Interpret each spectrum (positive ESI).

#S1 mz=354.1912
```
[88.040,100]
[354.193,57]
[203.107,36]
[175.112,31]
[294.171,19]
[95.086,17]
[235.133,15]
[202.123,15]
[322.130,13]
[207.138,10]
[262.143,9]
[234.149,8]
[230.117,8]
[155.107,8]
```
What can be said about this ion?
Fragment formulas: 203.107 C13H15O2+, 88.040 C3H6NO2+. C18H28NO6+; most likely C18H27NO6 as [M+H]+. No structure assigned. (p = 0.90). Elutes at 354 s.
Candidates for C18H27NO6 [M+H]+, with the chance of each: COC(=O)CC1C(C(C)=CC=CC(C)C(=O)OC)CNC1C(=O)OC (in silico) (0.14); none of these (0.86)

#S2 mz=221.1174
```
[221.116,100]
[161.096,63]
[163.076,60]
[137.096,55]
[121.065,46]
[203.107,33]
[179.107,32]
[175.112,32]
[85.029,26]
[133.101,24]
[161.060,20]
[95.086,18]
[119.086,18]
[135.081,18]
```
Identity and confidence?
Not annotated. Elutes at 366 s.

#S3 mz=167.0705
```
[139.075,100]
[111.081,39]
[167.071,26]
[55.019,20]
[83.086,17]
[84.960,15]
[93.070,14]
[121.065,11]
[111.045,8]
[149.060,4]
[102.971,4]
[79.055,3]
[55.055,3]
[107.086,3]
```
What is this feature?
The ion is C9H11O3+. (p = 1.00). Elutes at 370 s.

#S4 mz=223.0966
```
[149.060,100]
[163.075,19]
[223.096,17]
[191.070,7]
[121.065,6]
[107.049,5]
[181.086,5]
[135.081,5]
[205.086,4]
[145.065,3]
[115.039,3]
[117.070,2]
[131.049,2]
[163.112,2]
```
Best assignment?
Fragment formulas: 191.070 C11H11O3+, 163.075 C10H11O2+, 149.060 C9H9O2+. The ion is C12H15O4+. (p = 1.00). Elutes at 352 s.

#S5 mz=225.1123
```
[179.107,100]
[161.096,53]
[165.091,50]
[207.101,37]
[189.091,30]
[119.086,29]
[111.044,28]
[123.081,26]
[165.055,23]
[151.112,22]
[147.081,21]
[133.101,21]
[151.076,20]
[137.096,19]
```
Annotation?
The ion is C12H17O4+. (p = 1.00). Elutes at 365 s.

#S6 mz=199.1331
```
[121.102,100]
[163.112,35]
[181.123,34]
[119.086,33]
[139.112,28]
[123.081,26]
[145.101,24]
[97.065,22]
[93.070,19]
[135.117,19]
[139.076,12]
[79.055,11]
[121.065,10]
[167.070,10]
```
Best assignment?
Main product ions: 181.123 C11H17O2+, 163.112 C11H15O+, 121.102 C9H13+. C11H19O3+; most likely C11H18O3 as [M+H]+. No structure assigned. (p = 0.88). Elutes at 361 s.

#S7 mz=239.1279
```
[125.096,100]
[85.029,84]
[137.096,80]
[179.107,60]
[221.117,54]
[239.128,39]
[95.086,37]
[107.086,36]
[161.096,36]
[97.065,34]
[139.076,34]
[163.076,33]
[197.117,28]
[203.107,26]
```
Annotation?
Peaks explained: 137.096 C9H13O+, 125.096 C8H13O+, 85.029 C4H5O2+. C13H19O4+; most likely C13H18O4 as [M+H]+. No structure assigned. (p = 0.96). Elutes at 365 s.

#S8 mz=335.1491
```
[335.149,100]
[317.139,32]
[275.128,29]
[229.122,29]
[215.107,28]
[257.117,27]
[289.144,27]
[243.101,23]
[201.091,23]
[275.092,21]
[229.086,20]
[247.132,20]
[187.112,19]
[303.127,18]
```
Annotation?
Main product ions: 317.139 C18H21O5+, 275.128 C16H19O4+. The ion is C18H23O6+. (p = 1.00). Elutes at 348 s.

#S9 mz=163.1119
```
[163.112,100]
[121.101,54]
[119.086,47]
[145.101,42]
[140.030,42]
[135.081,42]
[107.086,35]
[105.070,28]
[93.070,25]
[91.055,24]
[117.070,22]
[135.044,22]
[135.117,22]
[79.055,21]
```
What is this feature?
Fragments: 121.101 C9H13+, 119.086 C9H11+. The ion is C11H15O+. (p = 1.00). Elutes at 360 s.

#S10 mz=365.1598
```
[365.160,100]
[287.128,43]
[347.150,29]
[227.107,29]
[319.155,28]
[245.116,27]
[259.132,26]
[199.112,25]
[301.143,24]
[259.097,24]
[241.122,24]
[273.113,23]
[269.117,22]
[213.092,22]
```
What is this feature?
C19H25O7+; most likely C19H24O7 as [M+H]+. No structure assigned. (p = 0.93). Elutes at 352 s.

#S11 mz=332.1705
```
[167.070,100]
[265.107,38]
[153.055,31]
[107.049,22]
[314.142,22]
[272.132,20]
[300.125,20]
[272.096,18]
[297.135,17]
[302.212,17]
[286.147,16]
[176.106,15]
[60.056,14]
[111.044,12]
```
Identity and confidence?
C15H26NO7+; most likely C15H22O7 as [M+NH4]+. No structure assigned. (p = 0.96). Elutes at 347 s.

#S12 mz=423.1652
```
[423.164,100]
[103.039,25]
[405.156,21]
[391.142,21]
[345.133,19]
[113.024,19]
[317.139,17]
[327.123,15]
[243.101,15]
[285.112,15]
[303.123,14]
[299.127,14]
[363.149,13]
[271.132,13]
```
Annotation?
C21H27O9+; most likely C21H26O9 as [M+H]+. No structure assigned. (p = 0.94). Elutes at 347 s.

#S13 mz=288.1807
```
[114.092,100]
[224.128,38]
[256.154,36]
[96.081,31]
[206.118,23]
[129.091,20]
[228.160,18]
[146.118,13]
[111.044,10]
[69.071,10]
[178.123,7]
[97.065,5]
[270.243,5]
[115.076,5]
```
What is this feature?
C14H26NO5+; most likely C14H25NO5 as [M+H]+. No structure assigned. (p = 1.00). Elutes at 367 s.
Candidates for C14H25NO5 [M+H]+, with the chance of each: COC(=O)CCCCCNC(=O)CCCCCC(=O)O (in silico) (0.10); COC(=O)CCCCCNC(=O)CCCCC(=O)OC (in silico) (0.05); none of these (0.85)

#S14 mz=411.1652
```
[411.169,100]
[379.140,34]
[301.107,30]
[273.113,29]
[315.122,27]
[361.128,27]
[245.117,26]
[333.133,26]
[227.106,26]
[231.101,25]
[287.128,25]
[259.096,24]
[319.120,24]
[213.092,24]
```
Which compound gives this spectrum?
C20H27O9+; most likely C20H26O9 as [M+H]+. No structure assigned. (p = 0.91). Elutes at 359 s.

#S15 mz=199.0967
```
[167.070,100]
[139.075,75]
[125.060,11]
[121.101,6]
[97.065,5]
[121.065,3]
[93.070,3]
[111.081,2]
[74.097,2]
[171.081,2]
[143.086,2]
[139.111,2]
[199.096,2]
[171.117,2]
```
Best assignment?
C10H15O4+; most likely C10H14O4 as [M+H]+. No structure assigned. (p = 0.89). Elutes at 364 s.

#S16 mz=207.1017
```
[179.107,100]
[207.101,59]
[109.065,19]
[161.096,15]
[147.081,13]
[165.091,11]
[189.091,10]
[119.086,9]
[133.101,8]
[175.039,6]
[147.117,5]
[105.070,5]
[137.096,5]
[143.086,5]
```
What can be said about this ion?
The ion is C12H15O3+. (p = 1.00). Elutes at 351 s.

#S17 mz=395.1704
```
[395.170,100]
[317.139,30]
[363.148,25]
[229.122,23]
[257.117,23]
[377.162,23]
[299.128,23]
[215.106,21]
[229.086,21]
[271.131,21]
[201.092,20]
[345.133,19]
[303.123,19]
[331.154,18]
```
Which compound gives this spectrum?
Assigned ions: 345.133 C19H21O6+, 317.139 C18H21O5+, 303.123 C17H19O5+, 229.122 C15H17O2+, 229.086 C14H13O3+, 201.092 C13H13O2+. C20H27O8+; most likely C20H26O8 as [M+H]+. No structure assigned. (p = 0.95). Elutes at 369 s.

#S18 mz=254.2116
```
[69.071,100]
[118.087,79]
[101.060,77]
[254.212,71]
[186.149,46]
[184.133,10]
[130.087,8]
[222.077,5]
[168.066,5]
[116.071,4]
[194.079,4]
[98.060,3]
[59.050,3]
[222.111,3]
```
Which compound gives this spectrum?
Fragment formulas: 186.149 C10H20NO2+, 118.087 C5H12NO2+, 101.060 C5H9O2+, 69.071 C5H9+. The ion is C15H28NO2+. (p = 1.00). Elutes at 350 s.

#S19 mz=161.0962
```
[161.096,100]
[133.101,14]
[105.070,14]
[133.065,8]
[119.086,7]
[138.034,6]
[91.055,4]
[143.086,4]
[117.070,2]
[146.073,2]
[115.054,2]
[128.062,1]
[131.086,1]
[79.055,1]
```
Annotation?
Fragments: 133.101 C10H13+, 133.065 C9H9O+, 119.086 C9H11+, 105.070 C8H9+. The ion is C11H13O+. Possibly formed in the source. (p = 1.00). Elutes at 365 s.

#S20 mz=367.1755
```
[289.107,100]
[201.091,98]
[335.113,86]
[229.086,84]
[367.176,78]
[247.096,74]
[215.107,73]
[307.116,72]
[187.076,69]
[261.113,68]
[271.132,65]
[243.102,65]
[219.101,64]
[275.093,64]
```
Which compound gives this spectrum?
The ion is C19H27O7+. (p = 0.94). Elutes at 365 s.

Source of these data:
Source given for the study: dissolved organic matter
Mass spectrometer: Q Exactive Plus
Preparation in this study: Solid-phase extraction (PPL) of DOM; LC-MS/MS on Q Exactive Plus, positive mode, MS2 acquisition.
Material: dissolved organic matter, PPL extract
Dataset: NIOZ data for DOM interlaboratory study
